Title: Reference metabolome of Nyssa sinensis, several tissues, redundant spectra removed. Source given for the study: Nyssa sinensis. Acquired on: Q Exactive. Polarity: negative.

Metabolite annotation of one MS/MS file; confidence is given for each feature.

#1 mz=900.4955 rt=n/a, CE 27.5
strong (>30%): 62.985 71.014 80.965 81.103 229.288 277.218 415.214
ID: Unknown.

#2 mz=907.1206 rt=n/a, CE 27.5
strong (>30%): 125.024 [C6H5O3-] 169.014 [C7H5O5-] 737.099 [C34H25O19- loss of C7H6O5]
medium (5-30%): 93.035 [C6H5O-] 95.014 [C5H3O2-] 123.009 137.024 [C7H5O3-] 191.056 [C7H11O6-] 585.088 [C27H21O15-] 907.125 [C41H31O24- precursor]
ID: Composition C41H31O24-; not identified further.

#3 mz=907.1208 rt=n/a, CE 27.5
strong (>30%): 125.024 [C6H5O3-] 169.014 [C7H5O5-] 737.099 [C34H25O19- loss of C7H6O5]
medium (5-30%): 93.035 [C6H5O-] 123.009 137.024 [C7H5O3-] 166.998 191.056 [C7H11O6-] 585.088 [C27H21O15-] 907.118 [C41H31O24- precursor]
ID: Composition C41H31O24-; not identified further.

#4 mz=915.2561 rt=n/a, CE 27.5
strong (>30%): 191.056 [C7H11O6-] 300.027 [C15H8O7-•] 301.035 [C15H9O7-] 447.093 [C21H19O11-] 467.158 [C22H27O11-]
medium (5-30%): 93.035 [C6H5O-] 173.046 [C7H9O5-] 255.030 271.025 448.096
ID: Composition C43H47O22-; not identified further.

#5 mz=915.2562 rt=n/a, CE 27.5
strong (>30%): 191.056 [C7H11O6-] 300.027 [C15H8O7-•] 301.035 447.093 [C21H19O11-] 467.156 [C22H27O11-]
medium (5-30%): 93.035 [C6H5O-] 173.045 [C7H9O5-] 255.030 271.025 448.097
ID: Composition C43H47O22-; not identified further. Class: Flavonoids.

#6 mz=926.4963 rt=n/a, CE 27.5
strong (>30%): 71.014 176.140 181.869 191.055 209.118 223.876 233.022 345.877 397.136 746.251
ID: Unknown.

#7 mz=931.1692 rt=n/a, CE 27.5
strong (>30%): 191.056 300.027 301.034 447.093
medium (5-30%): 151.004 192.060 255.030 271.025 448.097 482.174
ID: No annotation.

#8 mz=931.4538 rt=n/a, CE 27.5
strong (>30%): 71.014 [C3H3O2-] 171.103 [C9H15O3-] 209.118 [C12H17O3-] 223.098 [C12H15O4-] 291.196 [C18H27O3-] 309.207 [C18H29O4-] 397.135 [C15H25O12-] 931.450 [C45H71O20- precursor]
medium (5-30%): 89.024 [C3H5O3-] 101.024 [C4H5O3-]
ID: C45H71O20-; most likely C45H72O20 as [M-H]-. No structure assigned.

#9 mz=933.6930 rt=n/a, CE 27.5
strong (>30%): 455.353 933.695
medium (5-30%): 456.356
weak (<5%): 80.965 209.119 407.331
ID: Unknown.

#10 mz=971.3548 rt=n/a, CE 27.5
strong (>30%): 150.032 [C8H6O3-•] 165.056 [C9H9O3-] 195.066 [C10H11O4-]
medium (5-30%): 93.035 [C6H5O-] 122.037 [C7H6O2-•] 149.024 [C8H5O3-] 181.051 [C9H9O4-] 565.207 [C31H33O10-] 613.229 [C32H37O12-] 809.302 [C42H49O16- loss of C6H10O5]
ID: C48H59O21-; most likely C48H60O21 as [M-H]-. No structure assigned.

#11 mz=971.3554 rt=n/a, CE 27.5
strong (>30%): 150.032 [C8H6O3-•] 165.056 [C9H9O3-] 195.066 [C10H11O4-]
medium (5-30%): 122.037 [C7H6O2-•] 149.024 [C8H5O3-] 151.040 [C8H7O3-] 565.207 [C31H33O10-] 613.229 [C32H37O12-] 761.281 [C41H45O14-] 809.302 [C42H49O16- loss of C6H10O5]
ID: C48H59O21-; most likely C48H60O21 as [M-H]-. No structure assigned.

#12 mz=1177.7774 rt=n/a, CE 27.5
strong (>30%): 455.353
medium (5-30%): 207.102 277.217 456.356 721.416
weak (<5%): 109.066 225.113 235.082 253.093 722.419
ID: Unassigned.
